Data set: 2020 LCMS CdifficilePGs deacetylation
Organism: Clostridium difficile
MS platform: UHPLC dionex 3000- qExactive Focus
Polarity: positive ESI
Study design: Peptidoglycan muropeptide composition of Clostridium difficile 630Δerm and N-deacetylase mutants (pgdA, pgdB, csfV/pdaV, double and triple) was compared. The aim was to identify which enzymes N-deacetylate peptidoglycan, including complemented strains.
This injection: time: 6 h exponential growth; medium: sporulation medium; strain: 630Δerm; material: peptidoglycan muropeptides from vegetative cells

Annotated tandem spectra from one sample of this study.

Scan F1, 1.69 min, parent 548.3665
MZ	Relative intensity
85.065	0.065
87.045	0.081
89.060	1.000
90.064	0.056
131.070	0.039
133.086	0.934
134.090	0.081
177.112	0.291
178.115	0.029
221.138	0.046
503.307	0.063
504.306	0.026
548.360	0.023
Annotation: C24H54NO12+; most likely C24H50O12 as [M+NH4]+. No structure assigned. Class: Organooxygen compounds. Estimated probability 0.94.
Peaks:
m/z 85.065 C5H9O+
m/z 87.045 C4H7O2+
m/z 89.060 C4H9O2+
m/z 133.086 C6H13O3+
m/z 177.112 C8H17O4+
m/z 221.138 C10H21O5+
m/z 503.307 C22H47O12+ (C2H7N lost)
m/z 548.360 C24H54NO12+ (precursor)
Candidates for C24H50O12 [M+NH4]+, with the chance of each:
CCOCCOCCOCCOCCOCCOCCOCCOCCOCCOCCOCCO (in silico), p=13%
other, p=87%

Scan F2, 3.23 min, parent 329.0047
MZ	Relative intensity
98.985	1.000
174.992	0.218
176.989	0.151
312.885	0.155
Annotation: C10H14KN2O4S2+; most likely C10H14N2O4S2 as [M+K]+. No structure assigned. Class: Benzene and substituted derivatives. Estimated probability 0.99.
Peaks:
m/z 98.985 C2H4KO2+
m/z 176.989 C6H6KN2S+ (C4H8O4S lost)

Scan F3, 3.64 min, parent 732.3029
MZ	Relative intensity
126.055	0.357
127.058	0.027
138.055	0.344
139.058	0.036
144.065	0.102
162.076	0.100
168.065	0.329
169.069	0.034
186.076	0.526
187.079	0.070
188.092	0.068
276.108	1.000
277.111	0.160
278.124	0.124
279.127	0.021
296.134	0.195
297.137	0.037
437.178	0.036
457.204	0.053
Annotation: C37H43FN7O6S+ fits the precursor and fragments; [M+H]+ of C37H42FN7O6S. Structure not assigned.
Peaks:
m/z 126.055 C6H8NO2+
m/z 138.055 C7H8NO2+
m/z 144.065 C6H10NO3+
m/z 188.092 C8H14NO4+
m/z 296.134 C12H23FNO4S+

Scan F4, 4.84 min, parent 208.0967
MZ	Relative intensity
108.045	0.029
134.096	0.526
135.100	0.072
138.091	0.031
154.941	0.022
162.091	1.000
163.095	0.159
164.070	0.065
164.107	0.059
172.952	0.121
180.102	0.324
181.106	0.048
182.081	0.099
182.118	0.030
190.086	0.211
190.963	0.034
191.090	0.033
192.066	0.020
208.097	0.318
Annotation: Composition C11H14NO3+; not identified further. Estimated probability 0.91.
Peaks:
m/z 134.096 C9H12N+ (C2H2O3 lost)
m/z 162.091 C10H12NO+ (CH2O2 lost)
m/z 164.070 C9H10NO2+ (C2H4O lost)
m/z 164.107 C10H14NO+ (CO2 lost)
m/z 180.102 C10H14NO2+ (CO lost)
m/z 182.081 C9H12NO3+ (C2H2 lost)
m/z 190.086 C11H12NO2+ (H2O lost)
m/z 208.097 C11H14NO3+ (precursor)

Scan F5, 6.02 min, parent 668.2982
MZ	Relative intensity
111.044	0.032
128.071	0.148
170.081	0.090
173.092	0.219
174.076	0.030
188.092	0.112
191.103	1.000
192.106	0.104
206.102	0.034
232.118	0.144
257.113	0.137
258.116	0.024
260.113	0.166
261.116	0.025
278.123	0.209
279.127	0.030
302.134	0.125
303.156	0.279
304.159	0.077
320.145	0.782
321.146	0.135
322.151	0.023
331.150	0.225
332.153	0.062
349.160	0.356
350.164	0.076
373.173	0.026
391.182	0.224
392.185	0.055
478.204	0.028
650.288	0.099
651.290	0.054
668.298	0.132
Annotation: Formula only (level 4): ion C31H39FN9O7+; adduct uncertain.
Peaks:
m/z 128.071 C6H10NO2+
m/z 170.081 C8H12NO3+
m/z 173.092 C7H13N2O3+
m/z 188.092 C8H14NO4+
m/z 191.103 C7H15N2O4+
m/z 650.288 C31H37FN9O6+ (H2O lost)
m/z 668.298 C31H39FN9O7+ (precursor)

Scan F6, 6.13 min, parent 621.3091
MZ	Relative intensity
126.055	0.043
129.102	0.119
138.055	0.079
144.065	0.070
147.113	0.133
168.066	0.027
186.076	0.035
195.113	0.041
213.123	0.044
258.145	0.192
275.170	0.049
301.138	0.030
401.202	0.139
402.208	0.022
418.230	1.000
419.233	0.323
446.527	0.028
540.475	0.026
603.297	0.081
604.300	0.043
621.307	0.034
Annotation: C30H38FN10O4+ fits the precursor and fragments; [M+H]+ of C30H37FN10O4. Structure not assigned.
Peaks:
m/z 126.055 C6H8NO2+
m/z 129.102 C6H13N2O+
m/z 138.055 C7H8NO2+
m/z 147.113 C6H15N2O2+
m/z 603.297 C30H36FN10O3+ (H2O lost)
m/z 621.307 C30H38FN10O4+ (precursor)

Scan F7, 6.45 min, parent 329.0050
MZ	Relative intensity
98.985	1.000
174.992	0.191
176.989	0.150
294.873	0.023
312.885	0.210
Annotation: C10H14KN2O4S2+; most likely C10H14N2O4S2 as [M+K]+. No structure assigned. Class: Benzene and substituted derivatives. Estimated probability 0.99.
Peaks:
m/z 98.985 C2H4KO2+
m/z 176.989 C6H6KN2S+ (C4H8O4S lost)

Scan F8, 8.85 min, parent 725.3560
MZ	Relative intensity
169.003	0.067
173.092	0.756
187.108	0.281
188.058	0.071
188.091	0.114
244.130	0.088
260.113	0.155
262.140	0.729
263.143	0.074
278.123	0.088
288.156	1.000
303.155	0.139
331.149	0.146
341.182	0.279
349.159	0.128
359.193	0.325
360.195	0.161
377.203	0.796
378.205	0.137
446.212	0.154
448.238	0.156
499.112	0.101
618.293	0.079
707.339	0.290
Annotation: No annotation.

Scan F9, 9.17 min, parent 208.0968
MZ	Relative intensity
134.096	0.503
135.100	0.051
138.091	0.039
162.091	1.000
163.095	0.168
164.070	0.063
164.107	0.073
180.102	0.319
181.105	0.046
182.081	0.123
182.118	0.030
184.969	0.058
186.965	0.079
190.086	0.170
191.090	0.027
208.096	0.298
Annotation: Composition C11H14NO3+; not identified further. Estimated probability 0.91.
Peaks:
m/z 134.096 C9H12N+ (C2H2O3 lost)
m/z 162.091 C10H12NO+ (CH2O2 lost)
m/z 164.070 C9H10NO2+ (C2H4O lost)
m/z 164.107 C10H14NO+ (CO2 lost)
m/z 180.102 C10H14NO2+ (CO lost)
m/z 182.081 C9H12NO3+ (C2H2 lost)
m/z 190.086 C11H12NO2+ (H2O lost)
m/z 208.096 C11H14NO3+ (precursor)
